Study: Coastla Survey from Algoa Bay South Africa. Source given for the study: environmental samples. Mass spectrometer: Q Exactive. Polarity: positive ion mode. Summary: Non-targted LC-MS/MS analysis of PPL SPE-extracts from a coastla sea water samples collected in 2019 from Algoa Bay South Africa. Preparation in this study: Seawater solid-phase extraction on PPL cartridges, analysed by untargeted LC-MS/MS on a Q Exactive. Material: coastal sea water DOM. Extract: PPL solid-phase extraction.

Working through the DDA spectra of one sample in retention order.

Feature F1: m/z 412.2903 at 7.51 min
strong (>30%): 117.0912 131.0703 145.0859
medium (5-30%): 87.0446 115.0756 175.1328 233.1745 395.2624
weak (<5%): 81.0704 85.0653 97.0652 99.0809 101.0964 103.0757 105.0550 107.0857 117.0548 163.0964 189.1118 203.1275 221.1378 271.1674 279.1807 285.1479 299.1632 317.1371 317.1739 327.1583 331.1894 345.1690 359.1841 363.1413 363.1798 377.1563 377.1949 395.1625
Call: Ion C19H42NO8+, likely [M+NH4]+ of C19H38O8; structure open.

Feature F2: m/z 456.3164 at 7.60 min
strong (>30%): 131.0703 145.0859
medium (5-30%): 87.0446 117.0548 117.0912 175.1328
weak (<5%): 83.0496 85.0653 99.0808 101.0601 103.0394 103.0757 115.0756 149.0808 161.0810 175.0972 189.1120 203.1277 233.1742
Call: Ion C21H46NO9+, likely [M+NH4]+ of C21H42O9; structure open.

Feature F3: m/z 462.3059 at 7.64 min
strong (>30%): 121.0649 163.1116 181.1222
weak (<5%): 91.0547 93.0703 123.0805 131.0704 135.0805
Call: Best ion formula, uncertain: C23H44NO8+. Another ion of the same compound would help confirm this.

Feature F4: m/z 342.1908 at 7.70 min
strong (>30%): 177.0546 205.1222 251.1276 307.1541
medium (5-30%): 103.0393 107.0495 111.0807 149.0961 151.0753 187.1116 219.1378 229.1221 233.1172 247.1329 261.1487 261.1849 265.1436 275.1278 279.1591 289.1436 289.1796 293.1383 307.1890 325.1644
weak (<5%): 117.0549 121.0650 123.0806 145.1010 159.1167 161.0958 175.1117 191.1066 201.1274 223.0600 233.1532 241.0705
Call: Ion C17H28NO6+, likely [M+NH4]+ of C17H24O6; structure open.

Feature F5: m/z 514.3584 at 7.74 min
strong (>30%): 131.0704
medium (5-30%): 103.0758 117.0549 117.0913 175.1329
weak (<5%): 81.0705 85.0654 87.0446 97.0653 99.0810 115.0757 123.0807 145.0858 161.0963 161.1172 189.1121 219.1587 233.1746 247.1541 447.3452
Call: Ion C24H52NO10+, likely [M+NH4]+ of C24H48O10; structure open.
Ranked candidates for C24H48O10 [M+NH4]+: CC(O)COC(C)COC(C)COC(C)COC(C)COC(C)COC(C)COC(C)C(=O)O (in silico) 0.13; CC(O)COC(C)COC(C)COC(C)COC(C)COC(C)COC(C)COCCC(=O)O 0.10; CC(O)COC(C)COC(C)COC(C)C(=O)OC(C)COC(C)COC(C)COC(C)CO 0.04; something else 0.73

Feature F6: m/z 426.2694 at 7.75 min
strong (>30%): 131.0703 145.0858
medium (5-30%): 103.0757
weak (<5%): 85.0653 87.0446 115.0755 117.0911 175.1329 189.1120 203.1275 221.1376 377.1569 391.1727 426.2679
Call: Ion C19H40NO9+, likely [M+NH4]+ of C19H36O9; structure open.

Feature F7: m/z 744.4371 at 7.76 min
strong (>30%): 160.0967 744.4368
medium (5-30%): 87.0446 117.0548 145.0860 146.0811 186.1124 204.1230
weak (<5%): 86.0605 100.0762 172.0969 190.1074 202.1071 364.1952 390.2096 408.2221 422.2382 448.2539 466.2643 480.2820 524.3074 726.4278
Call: The ion is best explained as C34H66NO16+.

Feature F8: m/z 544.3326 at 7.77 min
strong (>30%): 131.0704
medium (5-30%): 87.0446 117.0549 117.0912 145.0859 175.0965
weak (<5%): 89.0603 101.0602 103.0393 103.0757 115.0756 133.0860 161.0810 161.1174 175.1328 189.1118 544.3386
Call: Ion C24H50NO12+, likely [M+NH4]+ of C24H46O12; structure open.

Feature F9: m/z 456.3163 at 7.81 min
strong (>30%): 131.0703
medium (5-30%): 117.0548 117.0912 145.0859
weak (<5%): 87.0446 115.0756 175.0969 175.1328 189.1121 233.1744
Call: Ion C21H46NO9+, likely [M+NH4]+ of C21H42O9; structure open.

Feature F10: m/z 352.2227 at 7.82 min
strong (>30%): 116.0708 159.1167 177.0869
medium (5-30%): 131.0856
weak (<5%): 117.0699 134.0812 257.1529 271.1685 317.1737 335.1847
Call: Best ion formula, uncertain: C18H30N3O4+.

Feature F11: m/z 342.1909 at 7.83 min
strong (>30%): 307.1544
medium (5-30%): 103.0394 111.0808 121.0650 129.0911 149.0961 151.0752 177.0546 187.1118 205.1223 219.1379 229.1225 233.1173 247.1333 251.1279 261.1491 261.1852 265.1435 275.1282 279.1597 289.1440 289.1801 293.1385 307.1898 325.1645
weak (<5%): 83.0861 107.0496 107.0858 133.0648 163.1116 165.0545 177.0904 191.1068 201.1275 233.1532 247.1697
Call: Ion C17H28NO6+, likely [M+NH4]+ of C17H24O6; structure open.

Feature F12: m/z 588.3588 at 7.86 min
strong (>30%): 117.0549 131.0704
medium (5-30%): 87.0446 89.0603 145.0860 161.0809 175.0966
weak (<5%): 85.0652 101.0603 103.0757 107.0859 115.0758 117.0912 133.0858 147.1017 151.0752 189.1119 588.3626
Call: Ion C26H54NO13+, likely [M+NH4]+ of C26H50O13; structure open.
Ranked candidates for C26H50O13 [M+NH4]+: CCOC(=O)CCOCCOCCOCCOCCOCCOCCOCCOCCOCCC(=O)OCC 0.13; COC(=O)CCOCCOCCOCCOCCOCCOCCOCCOCCOCC(=O)OC(C)(C)C 0.09; something else 0.78

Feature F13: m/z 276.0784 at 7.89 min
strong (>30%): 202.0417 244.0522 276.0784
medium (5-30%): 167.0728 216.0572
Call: Ion C15H15ClNO2+, likely [M+H]+ of C15H14ClNO2; structure open.
Ranked candidates for C15H14ClNO2 [M+H]+: methyl 3-(4-chlorophenyl)-3-pyridin-2-ylpropanoate, COC(=O)CC(c1ccc(Cl)cc1)c1ccccn1 (in silico) 0.20; something else 0.80

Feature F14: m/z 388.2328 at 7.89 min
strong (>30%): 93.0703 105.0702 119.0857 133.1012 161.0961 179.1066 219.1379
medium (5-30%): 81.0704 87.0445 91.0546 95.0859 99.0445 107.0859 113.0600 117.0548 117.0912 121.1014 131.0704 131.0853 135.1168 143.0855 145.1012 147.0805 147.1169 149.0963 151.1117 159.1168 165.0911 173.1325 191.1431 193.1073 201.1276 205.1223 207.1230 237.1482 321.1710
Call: Ion C19H34NO7+, likely [M+NH4]+ of C19H30O7; structure open.

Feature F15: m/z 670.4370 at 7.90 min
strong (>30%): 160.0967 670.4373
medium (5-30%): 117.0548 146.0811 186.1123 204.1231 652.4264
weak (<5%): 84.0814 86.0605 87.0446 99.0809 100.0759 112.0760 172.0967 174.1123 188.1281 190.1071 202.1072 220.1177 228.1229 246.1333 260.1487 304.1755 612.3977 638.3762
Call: The ion is best explained as C32H64NO13+.

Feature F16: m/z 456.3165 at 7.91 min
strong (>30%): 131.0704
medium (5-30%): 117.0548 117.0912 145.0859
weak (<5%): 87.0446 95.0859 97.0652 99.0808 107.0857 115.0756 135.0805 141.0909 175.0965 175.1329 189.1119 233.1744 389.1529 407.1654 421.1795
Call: Ion C21H46NO9+, likely [M+NH4]+ of C21H42O9; structure open.

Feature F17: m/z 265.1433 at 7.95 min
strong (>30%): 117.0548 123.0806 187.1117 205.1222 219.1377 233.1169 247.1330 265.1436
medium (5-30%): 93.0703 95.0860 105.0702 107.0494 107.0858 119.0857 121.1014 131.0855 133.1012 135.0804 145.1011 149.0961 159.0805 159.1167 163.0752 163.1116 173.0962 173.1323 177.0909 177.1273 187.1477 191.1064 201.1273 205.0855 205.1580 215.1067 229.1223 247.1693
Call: The ion is C15H21O4+.

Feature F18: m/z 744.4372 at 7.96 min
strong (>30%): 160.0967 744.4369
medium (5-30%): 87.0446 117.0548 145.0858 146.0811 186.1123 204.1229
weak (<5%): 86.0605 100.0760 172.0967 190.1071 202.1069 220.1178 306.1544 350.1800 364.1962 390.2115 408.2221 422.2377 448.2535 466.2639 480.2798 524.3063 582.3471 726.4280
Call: Formula only (level 4): ion C34H66NO16+; adduct uncertain.
